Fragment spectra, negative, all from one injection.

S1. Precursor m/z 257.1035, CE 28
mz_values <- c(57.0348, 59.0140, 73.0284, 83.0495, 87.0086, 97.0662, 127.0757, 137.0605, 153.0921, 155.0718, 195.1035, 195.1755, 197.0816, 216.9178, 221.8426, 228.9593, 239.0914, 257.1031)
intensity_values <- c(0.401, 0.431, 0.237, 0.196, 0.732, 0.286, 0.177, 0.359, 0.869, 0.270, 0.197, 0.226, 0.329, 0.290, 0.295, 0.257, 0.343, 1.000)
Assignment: Composition C12H17O6-; not identified further. Estimated probability 0.99. RT 13.8 min.
Annotated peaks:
  m/z 57.0348 C3H5O-
  m/z 59.0140 C2H3O2-
  m/z 83.0495 C5H7O-
  m/z 87.0086 C3H3O3-
  m/z 97.0662 C6H9O-
  m/z 127.0757 C7H11O2-
  m/z 137.0605 C8H9O2-
  m/z 153.0921 C9H13O2-
  m/z 155.0718 C8H11O3-
  m/z 195.1035 C11H15O3-
  m/z 197.0816 C10H13O4-
  m/z 257.1031 precursor

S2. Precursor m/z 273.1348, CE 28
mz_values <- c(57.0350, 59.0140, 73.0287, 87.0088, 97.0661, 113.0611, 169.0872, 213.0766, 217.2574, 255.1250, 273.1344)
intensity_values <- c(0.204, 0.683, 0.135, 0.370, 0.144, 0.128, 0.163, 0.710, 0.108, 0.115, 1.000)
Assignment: Composition C13H21O6-; not identified further. Estimated probability 1.00. RT 13.8 min.
Annotated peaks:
  m/z 57.0350 C3H5O-
  m/z 59.0140 C2H3O2-
  m/z 73.0287 C3H5O2-
  m/z 87.0088 C3H3O3-
  m/z 97.0661 C6H9O-
  m/z 113.0611 C6H9O2-
  m/z 169.0872 C9H13O3-
  m/z 213.0766 C10H13O5-
  m/z 255.1250 C13H19O5-
  m/z 273.1344 precursor

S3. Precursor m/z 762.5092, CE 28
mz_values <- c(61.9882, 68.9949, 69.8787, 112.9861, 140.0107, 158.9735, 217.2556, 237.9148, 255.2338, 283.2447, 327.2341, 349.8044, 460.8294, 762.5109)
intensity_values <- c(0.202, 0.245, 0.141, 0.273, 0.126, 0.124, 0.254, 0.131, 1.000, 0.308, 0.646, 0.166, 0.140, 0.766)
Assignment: Level 3: PE 16:0_22:6 | C43H74NO8P | [M-H]-. Chain lengths come from the fragments; sn-positions and double-bond positions are open. RT 13.8 min.
Annotated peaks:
  m/z 140.0107 C6H4O4-•
  m/z 158.9735 C4H2NO4P-•
  m/z 255.2338 C16H31O2-
  m/z 283.2447 C21H31-
  m/z 327.2341 C22H31O2-
  m/z 762.5109 precursor

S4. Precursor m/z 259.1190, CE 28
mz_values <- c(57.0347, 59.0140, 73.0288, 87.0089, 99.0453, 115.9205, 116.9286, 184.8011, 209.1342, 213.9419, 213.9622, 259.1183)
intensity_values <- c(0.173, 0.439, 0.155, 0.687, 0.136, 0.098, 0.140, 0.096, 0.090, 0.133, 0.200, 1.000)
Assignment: Composition C12H19O6-; not identified further. Estimated probability 1.00. RT 13.8 min.
Annotated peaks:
  m/z 57.0347 C3H5O-
  m/z 59.0140 C2H3O2-
  m/z 73.0288 C3H5O2-
  m/z 87.0089 C3H3O3-
  m/z 99.0453 C5H7O2-
  m/z 259.1183 precursor

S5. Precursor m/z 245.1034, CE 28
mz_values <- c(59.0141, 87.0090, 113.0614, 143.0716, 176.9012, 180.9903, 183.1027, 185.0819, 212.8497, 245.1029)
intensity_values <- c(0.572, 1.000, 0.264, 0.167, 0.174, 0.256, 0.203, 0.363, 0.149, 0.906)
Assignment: Composition C11H17O6-; not identified further. Estimated probability 1.00. RT 13.8 min.
Annotated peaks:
  m/z 59.0141 C2H3O2-
  m/z 87.0090 C3H3O3-
  m/z 113.0614 C6H9O2-
  m/z 143.0716 C7H11O3-
  m/z 183.1027 C10H15O3-
  m/z 185.0819 C9H13O4-
  m/z 245.1029 precursor

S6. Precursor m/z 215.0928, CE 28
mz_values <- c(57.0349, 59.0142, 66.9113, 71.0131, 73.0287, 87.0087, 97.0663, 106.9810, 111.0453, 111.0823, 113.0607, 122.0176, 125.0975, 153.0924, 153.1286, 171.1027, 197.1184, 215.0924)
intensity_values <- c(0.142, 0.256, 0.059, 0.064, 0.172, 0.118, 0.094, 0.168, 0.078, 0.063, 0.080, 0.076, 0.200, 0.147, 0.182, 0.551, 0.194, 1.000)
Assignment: Composition C10H15O5-; not identified further. Estimated probability 1.00. RT 13.8 min.
Annotated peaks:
  m/z 57.0349 C3H5O-
  m/z 59.0142 C2H3O2-
  m/z 71.0131 C3H3O2-
  m/z 73.0287 C3H5O2-
  m/z 87.0087 C3H3O3-
  m/z 97.0663 C6H9O-
  m/z 111.0453 C6H7O2-
  m/z 111.0823 C7H11O-
  m/z 113.0607 C6H9O2-
  m/z 125.0975 C8H13O-
  m/z 153.0924 C9H13O2-
  m/z 171.1027 C9H15O3-
  m/z 215.0924 precursor

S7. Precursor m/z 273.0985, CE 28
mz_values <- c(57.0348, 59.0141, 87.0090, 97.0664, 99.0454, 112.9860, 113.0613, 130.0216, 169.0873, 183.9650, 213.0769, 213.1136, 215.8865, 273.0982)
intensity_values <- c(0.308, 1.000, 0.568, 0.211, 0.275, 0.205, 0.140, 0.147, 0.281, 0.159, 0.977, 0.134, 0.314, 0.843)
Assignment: Composition C12H17O7-; not identified further. Estimated probability 0.99. RT 13.9 min.
Annotated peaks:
  m/z 57.0348 C3H5O-
  m/z 59.0141 C2H3O2-
  m/z 87.0090 C3H3O3-
  m/z 97.0664 C6H9O-
  m/z 99.0454 C5H7O2-
  m/z 113.0613 C6H9O2-
  m/z 169.0873 C9H13O3-
  m/z 213.0769 C10H13O5-
  m/z 273.0982 precursor

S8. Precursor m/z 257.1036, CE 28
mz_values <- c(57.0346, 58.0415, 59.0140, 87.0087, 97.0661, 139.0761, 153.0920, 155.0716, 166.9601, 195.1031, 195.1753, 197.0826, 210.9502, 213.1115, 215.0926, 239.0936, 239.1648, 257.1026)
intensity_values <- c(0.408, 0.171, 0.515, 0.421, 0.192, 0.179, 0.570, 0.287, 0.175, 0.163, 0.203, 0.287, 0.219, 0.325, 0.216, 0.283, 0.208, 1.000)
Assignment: Composition C12H17O6-; not identified further. Estimated probability 0.99. RT 13.9 min.
Annotated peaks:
  m/z 57.0346 C3H5O-
  m/z 59.0140 C2H3O2-
  m/z 87.0087 C3H3O3-
  m/z 97.0661 C6H9O-
  m/z 139.0761 C8H11O2-
  m/z 153.0920 C9H13O2-
  m/z 155.0716 C8H11O3-
  m/z 195.1031 C11H15O3-
  m/z 197.0826 C10H13O4-
  m/z 215.0926 C10H15O5-
  m/z 239.0936 C12H15O5-
  m/z 257.1026 precursor

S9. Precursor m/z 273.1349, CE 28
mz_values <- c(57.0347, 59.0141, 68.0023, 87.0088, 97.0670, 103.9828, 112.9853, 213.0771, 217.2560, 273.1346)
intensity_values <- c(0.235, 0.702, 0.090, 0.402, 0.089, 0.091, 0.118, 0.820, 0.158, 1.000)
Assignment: Composition C13H21O6-; not identified further. Estimated probability 1.00. RT 13.9 min.
Annotated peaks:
  m/z 57.0347 C3H5O-
  m/z 59.0141 C2H3O2-
  m/z 87.0088 C3H3O3-
  m/z 97.0670 C6H9O-
  m/z 213.0771 C10H13O5-
  m/z 273.1346 precursor

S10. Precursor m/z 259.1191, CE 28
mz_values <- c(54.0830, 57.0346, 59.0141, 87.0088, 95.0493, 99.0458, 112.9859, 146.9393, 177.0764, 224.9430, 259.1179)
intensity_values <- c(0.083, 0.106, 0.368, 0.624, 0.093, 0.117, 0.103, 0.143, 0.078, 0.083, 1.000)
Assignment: Composition C12H19O6-; not identified further. Estimated probability 0.99. RT 13.9 min.
Annotated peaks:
  m/z 57.0346 C3H5O-
  m/z 59.0141 C2H3O2-
  m/z 87.0088 C3H3O3-
  m/z 99.0458 C5H7O2-
  m/z 177.0764 C7H13O5-
  m/z 259.1179 precursor

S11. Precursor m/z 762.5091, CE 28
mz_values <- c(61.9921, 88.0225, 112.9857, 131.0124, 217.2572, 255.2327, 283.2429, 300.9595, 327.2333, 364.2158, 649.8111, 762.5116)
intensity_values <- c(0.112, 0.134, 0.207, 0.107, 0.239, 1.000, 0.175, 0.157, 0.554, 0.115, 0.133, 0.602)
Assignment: [M-H]- of PE 38:6, C43H74NO8P. Estimated probability 0.91. RT 13.9 min.
Annotated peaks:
  m/z 131.0124 CH8O5P-
  m/z 255.2327 C16H31O2-
  m/z 283.2429 C21H31-
  m/z 327.2333 C22H31O2-
  m/z 762.5116 precursor

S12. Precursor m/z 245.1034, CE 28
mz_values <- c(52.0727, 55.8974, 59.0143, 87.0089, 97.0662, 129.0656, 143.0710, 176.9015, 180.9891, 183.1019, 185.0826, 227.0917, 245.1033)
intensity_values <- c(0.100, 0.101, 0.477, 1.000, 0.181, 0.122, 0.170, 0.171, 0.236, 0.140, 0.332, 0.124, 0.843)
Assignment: Composition C11H17O6-; not identified further. Estimated probability 1.00. RT 14.0 min.
Annotated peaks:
  m/z 59.0143 C2H3O2-
  m/z 87.0089 C3H3O3-
  m/z 97.0662 C6H9O-
  m/z 143.0710 C7H11O3-
  m/z 185.0826 C9H13O4-
  m/z 245.1033 precursor

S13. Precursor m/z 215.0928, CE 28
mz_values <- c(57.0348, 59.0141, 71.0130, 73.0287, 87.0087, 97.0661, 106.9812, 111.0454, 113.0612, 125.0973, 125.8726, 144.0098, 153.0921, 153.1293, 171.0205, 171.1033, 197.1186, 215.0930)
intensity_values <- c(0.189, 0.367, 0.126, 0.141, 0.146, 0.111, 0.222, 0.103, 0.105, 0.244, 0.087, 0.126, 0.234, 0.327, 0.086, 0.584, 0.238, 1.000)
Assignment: Composition C10H15O5-; not identified further. Estimated probability 1.00. RT 14.0 min.
Annotated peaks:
  m/z 57.0348 C3H5O-
  m/z 59.0141 C2H3O2-
  m/z 71.0130 C3H3O2-
  m/z 73.0287 C3H5O2-
  m/z 87.0087 C3H3O3-
  m/z 97.0661 C6H9O-
  m/z 111.0454 C6H7O2-
  m/z 113.0612 C6H9O2-
  m/z 125.0973 C8H13O-
  m/z 153.0921 C9H13O2-
  m/z 171.1033 C9H15O3-
  m/z 215.0930 precursor

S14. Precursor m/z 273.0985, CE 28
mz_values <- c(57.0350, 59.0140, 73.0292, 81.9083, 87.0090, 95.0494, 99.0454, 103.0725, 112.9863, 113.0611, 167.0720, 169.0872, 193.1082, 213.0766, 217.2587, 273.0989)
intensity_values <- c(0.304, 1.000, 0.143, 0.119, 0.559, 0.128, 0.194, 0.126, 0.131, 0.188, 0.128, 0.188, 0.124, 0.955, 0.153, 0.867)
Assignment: Composition C12H17O7-; not identified further. Estimated probability 0.99. RT 14.0 min.
Annotated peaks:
  m/z 57.0350 C3H5O-
  m/z 59.0140 C2H3O2-
  m/z 73.0292 C3H5O2-
  m/z 87.0090 C3H3O3-
  m/z 95.0494 C6H7O-
  m/z 99.0454 C5H7O2-
  m/z 113.0611 C6H9O2-
  m/z 167.0720 C9H11O3-
  m/z 169.0872 C9H13O3-
  m/z 213.0766 C10H13O5-
  m/z 273.0989 precursor

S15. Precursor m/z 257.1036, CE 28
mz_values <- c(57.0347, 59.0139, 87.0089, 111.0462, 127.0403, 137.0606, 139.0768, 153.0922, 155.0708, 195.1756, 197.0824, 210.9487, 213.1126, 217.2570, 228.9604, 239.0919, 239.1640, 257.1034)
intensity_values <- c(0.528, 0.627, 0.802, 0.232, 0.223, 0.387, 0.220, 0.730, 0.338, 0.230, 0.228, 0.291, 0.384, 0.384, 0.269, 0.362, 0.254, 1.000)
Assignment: Composition C12H17O6-; not identified further. Estimated probability 0.99. RT 14.0 min.
Annotated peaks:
  m/z 57.0347 C3H5O-
  m/z 59.0139 C2H3O2-
  m/z 87.0089 C3H3O3-
  m/z 111.0462 C6H7O2-
  m/z 127.0403 C6H7O3-
  m/z 137.0606 C8H9O2-
  m/z 139.0768 C8H11O2-
  m/z 153.0922 C9H13O2-
  m/z 155.0708 C8H11O3-
  m/z 197.0824 C10H13O4-
  m/z 213.1126 C11H17O4-
  m/z 239.0919 C12H15O5-
  m/z 257.1034 precursor

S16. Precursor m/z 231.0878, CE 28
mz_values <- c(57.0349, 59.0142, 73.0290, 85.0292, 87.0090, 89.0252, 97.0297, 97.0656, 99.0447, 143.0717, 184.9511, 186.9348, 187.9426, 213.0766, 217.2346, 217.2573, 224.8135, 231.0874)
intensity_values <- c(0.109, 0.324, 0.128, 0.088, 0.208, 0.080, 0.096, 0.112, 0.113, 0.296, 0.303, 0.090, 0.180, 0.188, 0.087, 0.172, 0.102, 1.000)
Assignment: Composition C10H15O6-; not identified further. Estimated probability 0.99. RT 14.0 min.
Annotated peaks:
  m/z 57.0349 C3H5O-
  m/z 59.0142 C2H3O2-
  m/z 73.0290 C3H5O2-
  m/z 85.0292 C4H5O2-
  m/z 87.0090 C3H3O3-
  m/z 89.0252 C3H5O3-
  m/z 97.0297 C5H5O2-
  m/z 97.0656 C6H9O-
  m/z 99.0447 C5H7O2-
  m/z 143.0717 C7H11O3-
  m/z 213.0766 C10H13O5-
  m/z 231.0874 precursor

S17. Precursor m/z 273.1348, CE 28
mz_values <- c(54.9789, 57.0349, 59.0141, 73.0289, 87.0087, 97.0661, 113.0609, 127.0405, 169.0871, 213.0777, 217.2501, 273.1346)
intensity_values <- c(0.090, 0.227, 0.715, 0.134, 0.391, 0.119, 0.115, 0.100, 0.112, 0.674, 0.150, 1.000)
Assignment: Composition C13H21O6-; not identified further. Estimated probability 1.00. RT 14.1 min.
Annotated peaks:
  m/z 57.0349 C3H5O-
  m/z 59.0141 C2H3O2-
  m/z 73.0289 C3H5O2-
  m/z 87.0087 C3H3O3-
  m/z 97.0661 C6H9O-
  m/z 113.0609 C6H9O2-
  m/z 127.0405 C6H7O3-
  m/z 169.0871 C9H13O3-
  m/z 213.0777 C10H13O5-
  m/z 273.1346 precursor

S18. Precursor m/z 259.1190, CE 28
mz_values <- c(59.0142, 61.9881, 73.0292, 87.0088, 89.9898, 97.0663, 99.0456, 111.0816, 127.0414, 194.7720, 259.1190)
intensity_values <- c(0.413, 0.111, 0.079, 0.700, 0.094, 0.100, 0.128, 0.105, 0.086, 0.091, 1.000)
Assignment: Composition C12H19O6-; not identified further. Estimated probability 1.00. RT 14.1 min.
Annotated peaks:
  m/z 59.0142 C2H3O2-
  m/z 73.0292 C3H5O2-
  m/z 87.0088 C3H3O3-
  m/z 97.0663 C6H9O-
  m/z 99.0456 C5H7O2-
  m/z 111.0816 C7H11O-
  m/z 259.1190 precursor

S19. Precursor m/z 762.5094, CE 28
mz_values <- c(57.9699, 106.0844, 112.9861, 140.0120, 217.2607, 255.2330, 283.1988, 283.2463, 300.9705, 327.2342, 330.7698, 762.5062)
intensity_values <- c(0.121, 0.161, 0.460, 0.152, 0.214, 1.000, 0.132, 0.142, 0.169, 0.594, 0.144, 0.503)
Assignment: phosphatidylethanolamine; PE 16:0_22:6; C43H74NO8P; [M-H]-. RT 14.1 min.
Annotated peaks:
  m/z 140.0120 C2H7NO4P-
  m/z 255.2330 C16H31O2-
  m/z 327.2342 C22H31O2-
  m/z 762.5062 precursor

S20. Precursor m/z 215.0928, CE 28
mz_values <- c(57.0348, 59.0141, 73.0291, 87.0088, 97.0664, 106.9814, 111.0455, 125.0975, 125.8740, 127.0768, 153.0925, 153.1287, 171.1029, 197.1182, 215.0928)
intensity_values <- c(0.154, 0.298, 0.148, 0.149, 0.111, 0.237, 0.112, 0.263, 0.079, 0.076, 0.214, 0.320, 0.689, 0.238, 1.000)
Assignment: Composition C10H15O5-; not identified further. Estimated probability 1.00. RT 14.1 min.
Annotated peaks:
  m/z 57.0348 C3H5O-
  m/z 59.0141 C2H3O2-
  m/z 73.0291 C3H5O2-
  m/z 87.0088 C3H3O3-
  m/z 97.0664 C6H9O-
  m/z 111.0455 C6H7O2-
  m/z 125.0975 C8H13O-
  m/z 127.0768 C7H11O2-
  m/z 153.0925 C9H13O2-
  m/z 171.1029 C9H15O3-
  m/z 215.0928 precursor

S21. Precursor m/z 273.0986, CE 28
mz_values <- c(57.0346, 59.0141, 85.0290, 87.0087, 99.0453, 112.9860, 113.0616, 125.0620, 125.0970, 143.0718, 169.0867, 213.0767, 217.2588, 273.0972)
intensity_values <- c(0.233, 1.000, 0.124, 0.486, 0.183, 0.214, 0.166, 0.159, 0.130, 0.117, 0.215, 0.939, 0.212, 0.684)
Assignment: Composition C12H17O7-; not identified further. Estimated probability 0.99. RT 14.1 min.
Annotated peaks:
  m/z 57.0346 C3H5O-
  m/z 59.0141 C2H3O2-
  m/z 85.0290 C4H5O2-
  m/z 87.0087 C3H3O3-
  m/z 99.0453 C5H7O2-
  m/z 113.0616 C6H9O2-
  m/z 125.0620 C7H9O2-
  m/z 125.0970 C8H13O-
  m/z 143.0718 C7H11O3-
  m/z 169.0867 C9H13O3-
  m/z 213.0767 C10H13O5-
  m/z 273.0972 precursor

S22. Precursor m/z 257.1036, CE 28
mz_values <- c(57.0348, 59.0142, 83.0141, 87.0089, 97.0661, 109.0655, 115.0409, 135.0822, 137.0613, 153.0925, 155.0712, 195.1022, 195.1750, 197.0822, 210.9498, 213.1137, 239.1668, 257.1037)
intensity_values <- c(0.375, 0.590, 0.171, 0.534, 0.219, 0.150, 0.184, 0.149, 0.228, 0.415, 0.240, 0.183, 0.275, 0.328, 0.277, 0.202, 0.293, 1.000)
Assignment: Composition C12H17O6-; not identified further. Estimated probability 0.99. RT 14.2 min.
Annotated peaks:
  m/z 57.0348 C3H5O-
  m/z 59.0142 C2H3O2-
  m/z 83.0141 C4H3O2-
  m/z 87.0089 C3H3O3-
  m/z 97.0661 C6H9O-
  m/z 109.0655 C7H9O-
  m/z 115.0409 C5H7O3-
  m/z 135.0822 C9H11O-
  m/z 137.0613 C8H9O2-
  m/z 153.0925 C9H13O2-
  m/z 155.0712 C8H11O3-
  m/z 195.1022 C11H15O3-
  m/z 197.0822 C10H13O4-
  m/z 213.1137 C11H17O4-
  m/z 257.1037 precursor

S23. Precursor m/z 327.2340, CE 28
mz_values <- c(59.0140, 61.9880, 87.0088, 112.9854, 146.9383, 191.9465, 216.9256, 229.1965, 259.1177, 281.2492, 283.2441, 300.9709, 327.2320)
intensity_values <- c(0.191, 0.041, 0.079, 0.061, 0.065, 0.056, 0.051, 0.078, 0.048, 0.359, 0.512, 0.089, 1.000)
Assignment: Composition C22H31O2-; not identified further. Class: Fatty Acyls. Possibly formed in the source. Estimated probability 0.99. RT 14.2 min.
Annotated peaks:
  m/z 59.0140 C2H3O2-
  m/z 229.1965 C17H25-
  m/z 283.2441 C21H31-
  m/z 327.2320 precursor

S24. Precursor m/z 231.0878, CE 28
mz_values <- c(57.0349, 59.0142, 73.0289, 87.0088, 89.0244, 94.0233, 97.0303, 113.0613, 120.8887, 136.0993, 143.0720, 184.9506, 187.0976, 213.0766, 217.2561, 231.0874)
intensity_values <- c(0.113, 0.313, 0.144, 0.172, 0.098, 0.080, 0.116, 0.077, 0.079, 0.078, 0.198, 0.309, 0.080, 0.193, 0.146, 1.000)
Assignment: Composition C10H15O6-; not identified further. Estimated probability 0.99. RT 14.2 min.
Annotated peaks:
  m/z 57.0349 C3H5O-
  m/z 59.0142 C2H3O2-
  m/z 73.0289 C3H5O2-
  m/z 87.0088 C3H3O3-
  m/z 89.0244 C3H5O3-
  m/z 97.0303 C5H5O2-
  m/z 113.0613 C6H9O2-
  m/z 143.0720 C7H11O3-
  m/z 187.0976 C9H15O4-
  m/z 213.0766 C10H13O5-
  m/z 231.0874 precursor

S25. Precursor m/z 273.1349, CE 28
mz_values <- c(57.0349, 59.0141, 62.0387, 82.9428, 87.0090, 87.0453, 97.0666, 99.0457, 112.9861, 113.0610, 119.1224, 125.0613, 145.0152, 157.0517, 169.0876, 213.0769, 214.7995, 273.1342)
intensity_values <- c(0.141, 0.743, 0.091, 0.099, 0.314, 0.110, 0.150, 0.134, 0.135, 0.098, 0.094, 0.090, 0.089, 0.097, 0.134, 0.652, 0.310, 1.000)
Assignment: Composition C13H21O6-; not identified further. Estimated probability 1.00. RT 14.2 min.
Annotated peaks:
  m/z 57.0349 C3H5O-
  m/z 59.0141 C2H3O2-
  m/z 87.0090 C3H3O3-
  m/z 87.0453 C4H7O2-
  m/z 97.0666 C6H9O-
  m/z 99.0457 C5H7O2-
  m/z 113.0610 C6H9O2-
  m/z 125.0613 C7H9O2-
  m/z 145.0152 C5H5O5-
  m/z 157.0517 C7H9O4-
  m/z 169.0876 C9H13O3-
  m/z 213.0769 C10H13O5-
  m/z 273.1342 precursor

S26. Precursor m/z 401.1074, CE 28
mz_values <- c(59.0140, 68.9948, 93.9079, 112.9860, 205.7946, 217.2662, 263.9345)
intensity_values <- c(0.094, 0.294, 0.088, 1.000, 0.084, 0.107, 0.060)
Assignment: Composition C15H20F3O9-; not identified further. This ion alone may not settle the call. Estimated probability 0.91. RT 14.2 min.
Annotated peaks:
  m/z 59.0140 C2H3O2-
  m/z 112.9860 C2F3O2-

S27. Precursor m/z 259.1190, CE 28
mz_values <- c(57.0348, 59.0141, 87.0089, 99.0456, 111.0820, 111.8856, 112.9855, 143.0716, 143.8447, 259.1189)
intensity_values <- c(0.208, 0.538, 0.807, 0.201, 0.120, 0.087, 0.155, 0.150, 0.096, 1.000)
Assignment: Composition C12H19O6-; not identified further. Estimated probability 1.00. RT 14.2 min.
Annotated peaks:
  m/z 57.0348 C3H5O-
  m/z 59.0141 C2H3O2-
  m/z 87.0089 C3H3O3-
  m/z 99.0456 C5H7O2-
  m/z 111.0820 C7H11O-
  m/z 143.0716 C7H11O3-
  m/z 259.1189 precursor

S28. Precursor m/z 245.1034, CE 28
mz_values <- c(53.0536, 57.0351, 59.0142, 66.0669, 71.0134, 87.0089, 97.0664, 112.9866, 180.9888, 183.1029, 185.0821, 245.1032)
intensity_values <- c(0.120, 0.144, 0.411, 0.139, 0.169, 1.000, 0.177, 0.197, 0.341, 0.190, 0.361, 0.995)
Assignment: Composition C11H17O6-; not identified further. Estimated probability 1.00. RT 14.2 min.
Annotated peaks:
  m/z 57.0351 C3H5O-
  m/z 59.0142 C2H3O2-
  m/z 71.0134 C3H3O2-
  m/z 87.0089 C3H3O3-
  m/z 97.0664 C6H9O-
  m/z 183.1029 C10H15O3-
  m/z 185.0821 C9H13O4-
  m/z 245.1032 precursor

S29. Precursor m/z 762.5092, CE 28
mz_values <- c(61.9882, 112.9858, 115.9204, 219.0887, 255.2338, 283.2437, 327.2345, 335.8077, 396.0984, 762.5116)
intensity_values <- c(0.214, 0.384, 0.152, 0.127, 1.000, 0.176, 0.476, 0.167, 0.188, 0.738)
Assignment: Composition C43H73NO8P-; not identified further. Class: Glycerophospholipids. Estimated probability 0.99. RT 14.2 min.
Annotated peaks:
  m/z 255.2338 C16H31O2-
  m/z 283.2437 C21H31-
  m/z 327.2345 C22H31O2-
  m/z 396.0984 C18H21O8P-•
  m/z 762.5116 precursor

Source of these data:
Sample origin: Mus musculus
Acquired on: Thermo Q Exactive HF hybrid Orbitrap
Study design: Lipidomics of liver from wild-type and Cyp2c44 knockout mice on standard chow, testing whether loss of the epoxygenase changes hepatic lipid and fatty acid levels. Liver homogenates were analysed in positive and negative ionisation modes.
Sample metadata: material: liver; medium: standard chow diet
Study: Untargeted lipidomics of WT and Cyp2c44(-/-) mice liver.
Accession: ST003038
